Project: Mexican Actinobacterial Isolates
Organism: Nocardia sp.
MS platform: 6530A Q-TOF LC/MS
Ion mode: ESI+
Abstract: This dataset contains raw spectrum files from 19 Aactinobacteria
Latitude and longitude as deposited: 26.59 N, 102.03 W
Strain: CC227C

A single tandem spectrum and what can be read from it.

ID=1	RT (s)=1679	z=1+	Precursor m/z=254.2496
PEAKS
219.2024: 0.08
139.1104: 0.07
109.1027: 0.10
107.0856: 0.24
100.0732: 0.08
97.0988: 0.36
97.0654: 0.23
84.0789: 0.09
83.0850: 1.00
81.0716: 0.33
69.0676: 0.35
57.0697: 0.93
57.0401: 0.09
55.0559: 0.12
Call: Fragment formulas: 107.0856 C8H11+, 83.0850 C6H11+, 81.0716 C6H9+, 57.0697 C4H9+. Ion formula C16H32NO+; adduct and structure open. (p = 0.95)
